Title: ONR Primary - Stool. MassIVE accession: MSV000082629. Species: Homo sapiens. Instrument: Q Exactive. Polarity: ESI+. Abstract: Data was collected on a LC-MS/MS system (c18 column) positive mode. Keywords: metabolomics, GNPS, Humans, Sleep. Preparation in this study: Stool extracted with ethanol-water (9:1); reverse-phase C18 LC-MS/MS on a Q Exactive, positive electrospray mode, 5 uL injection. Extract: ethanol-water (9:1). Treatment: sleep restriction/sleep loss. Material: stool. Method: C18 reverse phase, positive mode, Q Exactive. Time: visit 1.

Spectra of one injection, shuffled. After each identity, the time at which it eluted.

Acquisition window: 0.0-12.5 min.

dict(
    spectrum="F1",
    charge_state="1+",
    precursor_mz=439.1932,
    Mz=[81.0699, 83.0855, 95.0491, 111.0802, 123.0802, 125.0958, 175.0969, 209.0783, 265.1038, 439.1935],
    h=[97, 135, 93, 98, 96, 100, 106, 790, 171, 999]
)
Ion C20H32NaO9+, likely [M+Na]+ of C20H32O9; structure open. Confidence 0.90. Observed at 4.0 min.
Annotated peaks: m/z 81.0699 C6H9+; m/z 83.0855 C6H11+; m/z 95.0491 C6H7O+; m/z 111.0802 C7H11O+; m/z 175.0969 C8H15O4+; m/z 209.0783 C9H14NaO4+; m/z 265.1038 C12H18NaO5+; m/z 439.1935 C20H32NaO9+ (precursor)

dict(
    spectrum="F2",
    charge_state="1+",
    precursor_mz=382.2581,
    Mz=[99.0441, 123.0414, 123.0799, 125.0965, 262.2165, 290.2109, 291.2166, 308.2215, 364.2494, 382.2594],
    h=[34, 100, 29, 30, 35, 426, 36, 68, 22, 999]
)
Ion C21H36NO5+, likely [M+H]+ of C21H35NO5; structure open. Confidence 0.74. Observed at 3.8 min.
Annotated peaks: m/z 99.0441 C5H7O2+; m/z 262.2165 C17H28NO+; m/z 290.2109 C18H28NO2+ loss of C3H8O3; m/z 308.2215 C18H30NO3+ loss of C3H6O2; m/z 382.2594 C21H36NO5+ (precursor)

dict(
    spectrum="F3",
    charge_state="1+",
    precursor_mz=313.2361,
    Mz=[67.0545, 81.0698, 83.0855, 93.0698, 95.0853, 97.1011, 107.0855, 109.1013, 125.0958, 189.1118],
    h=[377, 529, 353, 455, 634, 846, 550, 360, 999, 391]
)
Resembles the [M+H]+ spectrum of FA 18:2;O (m/z 297.2424); the precursor differs by +O. 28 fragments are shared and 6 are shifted. So [M+H]+ of C18H32O4. Reads as an extra oxygen (hydroxylated or oxidized form). Treat the relationship as a lead only. Observed at 4.4 min.
Annotated peaks: m/z 67.0545 C5H7+; m/z 81.0698 C6H9+; m/z 83.0855 C6H11+; m/z 93.0698 C7H9+; m/z 95.0853 C7H11+; m/z 97.1011 C7H13+; m/z 107.0855 C8H11+; m/z 109.1013 C8H13+; m/z 189.1118 C9H17O4+

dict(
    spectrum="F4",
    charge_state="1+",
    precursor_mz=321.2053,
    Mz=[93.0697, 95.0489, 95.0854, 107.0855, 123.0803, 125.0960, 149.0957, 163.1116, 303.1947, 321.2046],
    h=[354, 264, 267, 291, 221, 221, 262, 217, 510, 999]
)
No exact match. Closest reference: FA 18:3;O2 ([M+H-H2O]+ 293.2111), shifted by +27.9949 (+CO). (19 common, 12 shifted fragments) That gives C19H29O4+. Treat the relationship as a lead only. Observed at 4.8 min.
Annotated peaks: m/z 93.0697 C7H9+; m/z 95.0489 C6H7O+; m/z 95.0854 C7H11+; m/z 107.0855 C8H11+; m/z 149.0957 C10H13O+; m/z 163.1116 C11H15O+; m/z 303.1947 C19H27O3+ loss of H2O; m/z 321.2046 C19H29O4+ (precursor)

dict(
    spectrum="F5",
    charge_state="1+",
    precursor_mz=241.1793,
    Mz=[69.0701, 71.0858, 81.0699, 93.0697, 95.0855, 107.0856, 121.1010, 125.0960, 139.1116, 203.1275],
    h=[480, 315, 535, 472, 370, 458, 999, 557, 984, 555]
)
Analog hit: FA 14:1 | [M+H]+ | delta +13.9793 | +O -H2. (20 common, 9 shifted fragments) Formula C14H24O3, [M+H]+. The scaffold is a hypothesis. Observed at 4.8 min.
Annotated peaks: m/z 69.0701 C5H9+; m/z 71.0858 C5H11+; m/z 81.0699 C6H9+; m/z 93.0697 C7H9+; m/z 95.0855 C7H11+; m/z 107.0856 C8H11+; m/z 139.1116 C9H15O+

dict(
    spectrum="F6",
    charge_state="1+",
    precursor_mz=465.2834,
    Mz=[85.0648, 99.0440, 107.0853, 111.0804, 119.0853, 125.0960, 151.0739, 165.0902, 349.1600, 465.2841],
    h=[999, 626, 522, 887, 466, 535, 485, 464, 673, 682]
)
The ion is C26H41O7+. Confidence 0.99. Observed at 4.0 min.
Annotated peaks: m/z 85.0648 C5H9O+; m/z 99.0440 C5H7O2+; m/z 107.0853 C8H11+; m/z 111.0804 C7H11O+; m/z 119.0853 C9H11+; m/z 165.0902 C10H13O2+; m/z 465.2841 C26H41O7+ (precursor)

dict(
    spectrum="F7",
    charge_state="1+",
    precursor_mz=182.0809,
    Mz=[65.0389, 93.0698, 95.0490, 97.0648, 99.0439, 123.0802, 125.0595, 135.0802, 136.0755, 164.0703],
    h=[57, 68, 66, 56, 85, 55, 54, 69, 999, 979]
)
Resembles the [M+H-H2O]+ spectrum of 3,4-dihydroxyphenylglycol (OCC(O)c1ccc(O)c(O)c1, m/z 153.0546); the precursor differs by +CH3N. (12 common, 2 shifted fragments) That gives C9H12NO3+. Treat the relationship as a lead only. Observed at 3.7 min.
Annotated peaks: m/z 93.0698 C7H9+ loss of C2H3NO3; m/z 95.0490 C6H7O+ loss of C3H5NO2; m/z 97.0648 C6H9O+ loss of C3H3NO2; m/z 125.0595 C7H9O2+ loss of C2H3NO; m/z 136.0755 C8H10NO+ loss of CH2O2; m/z 164.0703 C9H10NO2+ loss of H2O

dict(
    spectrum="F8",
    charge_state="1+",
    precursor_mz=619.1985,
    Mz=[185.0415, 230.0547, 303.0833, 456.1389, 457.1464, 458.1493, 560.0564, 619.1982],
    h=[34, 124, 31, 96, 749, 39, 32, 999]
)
Ion C28H36NaO14+, likely [M+Na]+ of C28H36O14; structure open. Confidence 0.97. Observed at 3.0 min.
Candidates for C28H36O14 [M+Na]+, with the chance of each: COc1cc(C=CCO)cc(OC)c1OC(CO)C(=O)c1cc(OC)c(OC2OC(CO)C(O)C(O)C2O)c(OC)c1 (in silico), p=0.17; COc1cc(C(=O)C2COC(c3cc(OC)c(OC4OC(CO)C(O)C(O)C4O)c(OC)c3)C2CO)cc(OC)c1O, p=0.04; COc1cc(C2OCC(C(=O)c3c(OC)cc(OC4OC(CO)C(O)C(O)C4O)cc3OC)C2CO)cc(OC)c1O, p=0.03; not listed, p=0.76
Annotated peaks: m/z 185.0415 C6H10NaO5+; m/z 230.0547 C11H11NaO4+•; m/z 303.0833 C14H16NaO6+; m/z 456.1389 C22H25NaO9+•; m/z 457.1464 C22H26NaO9+; m/z 619.1982 C28H36NaO14+ (precursor)

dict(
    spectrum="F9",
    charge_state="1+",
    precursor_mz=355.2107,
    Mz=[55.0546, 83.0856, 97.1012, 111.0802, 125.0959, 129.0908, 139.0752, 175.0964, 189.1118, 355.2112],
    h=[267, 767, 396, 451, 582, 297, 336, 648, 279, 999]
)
Ion formula probably C19H31O6+. Confidence 0.88. Observed at 4.1 min.
Annotated peaks: m/z 55.0546 C4H7+; m/z 83.0856 C6H11+; m/z 97.1012 C7H13+; m/z 111.0802 C7H11O+; m/z 129.0908 C7H13O2+; m/z 139.0752 C8H11O2+; m/z 175.0964 C8H15O4+; m/z 189.1118 C9H17O4+; m/z 355.2112 C19H31O6+ (precursor)

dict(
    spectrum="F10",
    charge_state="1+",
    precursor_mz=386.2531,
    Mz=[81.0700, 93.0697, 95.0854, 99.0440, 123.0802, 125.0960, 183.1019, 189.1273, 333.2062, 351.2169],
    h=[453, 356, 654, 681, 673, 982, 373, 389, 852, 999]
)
Ion formula probably C20H36NO6+. Confidence 0.85. Observed at 4.3 min.
Annotated peaks: m/z 81.0700 C6H9+; m/z 93.0697 C7H9+; m/z 95.0854 C7H11+; m/z 99.0440 C5H7O2+; m/z 183.1019 C10H15O3+; m/z 189.1273 C13H17O+; m/z 333.2062 C20H29O4+ loss of 2 H2O + NH3; m/z 351.2169 C20H31O5+ loss of H2O + NH3

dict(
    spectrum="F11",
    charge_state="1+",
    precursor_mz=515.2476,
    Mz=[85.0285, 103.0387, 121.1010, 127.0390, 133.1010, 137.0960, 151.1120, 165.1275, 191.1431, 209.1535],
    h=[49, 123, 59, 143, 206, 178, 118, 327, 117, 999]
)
The ion is C25H39O11+. Confidence 1.00. Observed at 3.5 min.
Annotated peaks: m/z 85.0285 C4H5O2+; m/z 103.0387 C4H7O3+; m/z 127.0390 C6H7O3+; m/z 133.1010 C10H13+; m/z 137.0960 C9H13O+; m/z 151.1120 C10H15O+; m/z 165.1275 C11H17O+; m/z 191.1431 C13H19O+; m/z 209.1535 C13H21O2+

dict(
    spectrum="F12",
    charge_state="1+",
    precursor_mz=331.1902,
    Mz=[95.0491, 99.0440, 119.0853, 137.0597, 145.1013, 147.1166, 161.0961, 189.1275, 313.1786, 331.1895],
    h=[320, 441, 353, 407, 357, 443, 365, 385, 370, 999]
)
The ion is C20H27O4+. Confidence 1.00. Observed at 4.0 min.
Annotated peaks: m/z 95.0491 C6H7O+; m/z 99.0440 C5H7O2+; m/z 119.0853 C9H11+; m/z 137.0597 C8H9O2+; m/z 145.1013 C11H13+; m/z 147.1166 C11H15+; m/z 161.0961 C11H13O+; m/z 189.1275 C13H17O+; m/z 313.1786 C20H25O3+ loss of H2O; m/z 331.1895 C20H27O4+ (precursor)

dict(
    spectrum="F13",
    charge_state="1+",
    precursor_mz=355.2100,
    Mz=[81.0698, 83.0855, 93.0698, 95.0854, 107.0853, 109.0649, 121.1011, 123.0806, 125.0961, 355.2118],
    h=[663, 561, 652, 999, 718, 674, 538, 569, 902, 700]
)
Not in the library, but it fragments like Sterebin A (CC(=O)C=CC1C(C)(O)C(O)C(O)C2C(C)(C)CCCC21C) offset by +43.9898 = +CO2. (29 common, 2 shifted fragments) That gives C19H30O6 ([M+H]+). Treat the relationship as a lead only. Observed at 4.7 min.
Annotated peaks: m/z 81.0698 C6H9+; m/z 83.0855 C6H11+; m/z 93.0698 C7H9+; m/z 95.0854 C7H11+; m/z 107.0853 C8H11+; m/z 109.0649 C7H9O+; m/z 355.2118 C19H31O6+ (precursor)

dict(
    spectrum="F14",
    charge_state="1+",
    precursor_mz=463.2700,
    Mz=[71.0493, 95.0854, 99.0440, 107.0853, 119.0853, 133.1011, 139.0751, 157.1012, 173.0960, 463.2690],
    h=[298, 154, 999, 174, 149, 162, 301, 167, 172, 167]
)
The ion is C26H39O7+. Confidence 1.00. Observed at 4.0 min.
Annotated peaks: m/z 71.0493 C4H7O+; m/z 95.0854 C7H11+; m/z 99.0440 C5H7O2+; m/z 107.0853 C8H11+; m/z 119.0853 C9H11+; m/z 133.1011 C10H13+; m/z 139.0751 C8H11O2+; m/z 157.1012 C12H13+; m/z 173.0960 C12H13O+; m/z 463.2690 C26H39O7+ (precursor)

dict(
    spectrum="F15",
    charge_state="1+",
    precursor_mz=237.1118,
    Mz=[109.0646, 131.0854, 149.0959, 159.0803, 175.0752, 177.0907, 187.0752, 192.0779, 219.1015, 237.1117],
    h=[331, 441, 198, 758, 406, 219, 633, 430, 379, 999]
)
The ion is C13H17O4+. Confidence 1.00. Observed at 3.1 min.
Annotated peaks: m/z 109.0646 C7H9O+; m/z 131.0854 C10H11+; m/z 149.0959 C10H13O+ loss of C3H4O3; m/z 159.0803 C11H11O+ loss of C2H6O3; m/z 175.0752 C11H11O2+ loss of C2H6O2; m/z 177.0907 C11H13O2+ loss of C2H4O2; m/z 187.0752 C12H11O2+ loss of CH6O2; m/z 192.0779 C11H12O3+•; m/z 219.1015 C13H15O3+ loss of H2O; m/z 237.1117 C13H17O4+ (precursor)

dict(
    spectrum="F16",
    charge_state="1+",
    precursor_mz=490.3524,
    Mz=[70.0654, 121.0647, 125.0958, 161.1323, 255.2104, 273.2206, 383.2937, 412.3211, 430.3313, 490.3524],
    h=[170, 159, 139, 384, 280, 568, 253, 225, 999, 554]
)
The ion is C29H48NO5+. Confidence 1.00. Observed at 4.3 min.
Annotated peaks: m/z 70.0654 C4H8N+; m/z 121.0647 C8H9O+; m/z 161.1323 C12H17+; m/z 255.2104 C19H27+; m/z 273.2206 C19H29O+; m/z 383.2937 C26H39O2+; m/z 412.3211 C27H42NO2+ loss of C2H6O3; m/z 430.3313 C27H44NO3+ loss of C2H4O2; m/z 490.3524 C29H48NO5+ (precursor)

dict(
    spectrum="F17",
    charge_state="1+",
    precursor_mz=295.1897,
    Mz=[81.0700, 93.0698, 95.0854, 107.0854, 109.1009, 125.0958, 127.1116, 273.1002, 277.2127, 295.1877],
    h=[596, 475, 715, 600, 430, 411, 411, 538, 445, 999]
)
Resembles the [M+H-H2O]+ spectrum of FA 18:3;O2 (m/z 293.2111); the precursor differs by +O -CH2. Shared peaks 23, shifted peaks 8. Ion formula C17H27O4+. The scaffold is a hypothesis. Observed at 4.6 min.
Annotated peaks: m/z 81.0700 C6H9+; m/z 93.0698 C7H9+; m/z 95.0854 C7H11+; m/z 107.0854 C8H11+; m/z 109.1009 C8H13+; m/z 295.1877 C17H27O4+ (precursor)

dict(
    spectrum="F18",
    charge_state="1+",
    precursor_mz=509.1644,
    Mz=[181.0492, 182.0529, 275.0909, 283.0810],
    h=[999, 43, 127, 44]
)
The ion is C24H29O12+. Confidence 0.99. Observed at 3.4 min.
Annotated peaks: m/z 181.0492 C9H9O4+; m/z 275.0909 C15H15O5+; m/z 283.0810 C13H15O7+

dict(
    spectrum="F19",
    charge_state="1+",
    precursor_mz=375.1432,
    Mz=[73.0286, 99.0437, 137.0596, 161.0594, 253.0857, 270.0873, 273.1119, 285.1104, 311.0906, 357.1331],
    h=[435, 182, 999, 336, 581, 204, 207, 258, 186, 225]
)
The ion is C20H23O7+. Confidence 1.00. Observed at 3.3 min.
Annotated peaks: m/z 73.0286 C3H5O2+; m/z 99.0437 C5H7O2+; m/z 137.0596 C8H9O2+; m/z 161.0594 C10H9O2+; m/z 253.0857 C16H13O3+; m/z 273.1119 C16H17O4+; m/z 311.0906 C18H15O5+ loss of C2H8O2; m/z 357.1331 C20H21O6+ loss of H2O

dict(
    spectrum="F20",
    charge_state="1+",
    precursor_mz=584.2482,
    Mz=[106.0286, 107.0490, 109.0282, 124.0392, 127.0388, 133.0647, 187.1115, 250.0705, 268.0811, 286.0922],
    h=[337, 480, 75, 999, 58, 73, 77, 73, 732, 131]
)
The ion is C31H38NO10+. Confidence 0.98. Observed at 3.6 min.
Annotated peaks: m/z 106.0286 C6H4NO+; m/z 107.0490 C7H7O+; m/z 109.0282 C6H5O2+; m/z 124.0392 C6H6NO2+; m/z 127.0388 C6H7O3+; m/z 133.0647 C9H9O+; m/z 187.1115 C13H15O+; m/z 250.0705 C12H12NO5+; m/z 268.0811 C12H14NO6+; m/z 286.0922 C12H16NO7+

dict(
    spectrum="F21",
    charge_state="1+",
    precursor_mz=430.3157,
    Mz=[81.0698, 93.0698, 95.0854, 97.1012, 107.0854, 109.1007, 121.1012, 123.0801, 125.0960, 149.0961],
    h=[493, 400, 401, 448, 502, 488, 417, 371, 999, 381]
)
Ion C23H44NO6+, likely [M+NH4]+ of C23H40O6; structure open. Confidence 0.93. Observed at 4.7 min.
Annotated peaks: m/z 81.0698 C6H9+; m/z 93.0698 C7H9+; m/z 95.0854 C7H11+; m/z 97.1012 C7H13+; m/z 107.0854 C8H11+; m/z 109.1007 C8H13+; m/z 149.0961 C10H13O+

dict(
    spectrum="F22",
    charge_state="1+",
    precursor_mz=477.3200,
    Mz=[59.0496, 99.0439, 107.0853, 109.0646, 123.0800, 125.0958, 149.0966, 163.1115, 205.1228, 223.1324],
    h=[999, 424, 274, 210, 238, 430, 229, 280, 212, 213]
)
The ion is C28H45O6+. Confidence 0.95. Observed at 4.5 min.
Annotated peaks: m/z 59.0496 C3H7O+; m/z 99.0439 C5H7O2+; m/z 107.0853 C8H11+; m/z 109.0646 C7H9O+; m/z 149.0966 C10H13O+; m/z 163.1115 C11H15O+; m/z 205.1228 C13H17O2+; m/z 223.1324 C13H19O3+

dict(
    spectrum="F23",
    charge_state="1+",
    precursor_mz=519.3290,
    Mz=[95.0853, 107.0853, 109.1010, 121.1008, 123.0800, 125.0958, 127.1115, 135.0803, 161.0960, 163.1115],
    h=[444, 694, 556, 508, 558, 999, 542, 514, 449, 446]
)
The ion is C30H47O7+. Confidence 0.91. Observed at 4.5 min.
Annotated peaks: m/z 95.0853 C7H11+; m/z 107.0853 C8H11+; m/z 109.1010 C8H13+; m/z 127.1115 C8H15O+; m/z 161.0960 C11H13O+; m/z 163.1115 C11H15O+

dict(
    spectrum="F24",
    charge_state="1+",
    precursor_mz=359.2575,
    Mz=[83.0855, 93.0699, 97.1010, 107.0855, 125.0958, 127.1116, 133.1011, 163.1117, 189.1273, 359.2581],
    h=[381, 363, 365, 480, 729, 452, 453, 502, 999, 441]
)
Ion formula probably C23H35O3+. Confidence 0.78. Observed at 4.9 min.
Annotated peaks: m/z 83.0855 C6H11+; m/z 93.0699 C7H9+; m/z 97.1010 C7H13+; m/z 107.0855 C8H11+; m/z 127.1116 C8H15O+; m/z 133.1011 C10H13+; m/z 163.1117 C11H15O+; m/z 189.1273 C13H17O+; m/z 359.2581 C23H35O3+ (precursor)

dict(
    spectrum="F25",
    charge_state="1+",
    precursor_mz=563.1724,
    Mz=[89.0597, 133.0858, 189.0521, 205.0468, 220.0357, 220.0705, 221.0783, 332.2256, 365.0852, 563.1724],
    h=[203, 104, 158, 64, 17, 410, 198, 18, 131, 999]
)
Ion C25H32NaO13+, likely [M+Na]+ of C25H32O13; structure open. Confidence 0.97. Observed at 3.0 min.
Annotated peaks: m/z 89.0597 C4H9O2+; m/z 133.0858 C6H13O3+; m/z 189.0521 C9H10NaO3+; m/z 205.0468 C9H10NaO4+; m/z 220.0705 C10H13NaO4+•; m/z 221.0783 C10H14NaO4+; m/z 563.1724 C25H32NaO13+ (precursor)

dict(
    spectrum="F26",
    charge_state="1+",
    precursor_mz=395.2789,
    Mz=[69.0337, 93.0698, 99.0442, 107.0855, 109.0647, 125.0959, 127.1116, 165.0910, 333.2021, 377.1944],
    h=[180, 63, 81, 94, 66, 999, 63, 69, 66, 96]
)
The ion is C23H39O5+. Another ion of the same compound would help confirm this. Confidence 0.95. Observed at 3.6 min.
Annotated peaks: m/z 69.0337 C4H5O+; m/z 93.0698 C7H9+; m/z 99.0442 C5H7O2+; m/z 107.0855 C8H11+; m/z 109.0647 C7H9O+; m/z 127.1116 C8H15O+; m/z 165.0910 C10H13O2+

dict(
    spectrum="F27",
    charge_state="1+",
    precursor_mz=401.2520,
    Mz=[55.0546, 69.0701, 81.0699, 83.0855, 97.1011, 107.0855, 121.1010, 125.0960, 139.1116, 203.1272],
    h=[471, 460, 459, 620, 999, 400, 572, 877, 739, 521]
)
Ion C21H37O7+, likely [M+H]+ of C21H36O7; structure open. Confidence 0.78. Observed at 4.7 min.
Candidates for C21H36O7 [M+H]+, with the chance of each: Bonactin, CCC(O)CC1CCC(C(C)C(=O)OC(C)CC2CCC(C(C)C(=O)O)O2)O1, p=0.10; not listed, p=0.90
Annotated peaks: m/z 55.0546 C4H7+; m/z 69.0701 C5H9+; m/z 81.0699 C6H9+; m/z 83.0855 C6H11+; m/z 97.1011 C7H13+; m/z 107.0855 C8H11+; m/z 139.1116 C9H15O+; m/z 203.1272 C10H19O4+

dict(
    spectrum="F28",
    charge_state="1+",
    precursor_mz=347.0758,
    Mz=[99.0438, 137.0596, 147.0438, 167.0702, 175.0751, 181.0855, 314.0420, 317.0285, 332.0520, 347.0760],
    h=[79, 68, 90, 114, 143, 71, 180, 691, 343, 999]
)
Level 4: C17H15O8+. Observed at 3.1 min.
Annotated peaks: m/z 99.0438 C5H7O2+; m/z 137.0596 C8H9O2+; m/z 147.0438 C9H7O2+; m/z 167.0702 C9H11O3+; m/z 175.0751 C11H11O2+; m/z 314.0420 C16H10O7+•; m/z 317.0285 C15H9O8+ loss of C2H6; m/z 332.0520 C16H12O8+•; m/z 347.0760 C17H15O8+ (precursor)

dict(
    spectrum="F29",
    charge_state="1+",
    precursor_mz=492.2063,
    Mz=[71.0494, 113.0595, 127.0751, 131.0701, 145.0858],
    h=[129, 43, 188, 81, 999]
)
Ion C21H34NO12+, likely [M+NH4]+ of C21H30O12; structure open. Confidence 0.92. Observed at 3.3 min.
Annotated peaks: m/z 71.0494 C4H7O+; m/z 113.0595 C6H9O2+; m/z 127.0751 C7H11O2+; m/z 131.0701 C6H11O3+; m/z 145.0858 C7H13O3+
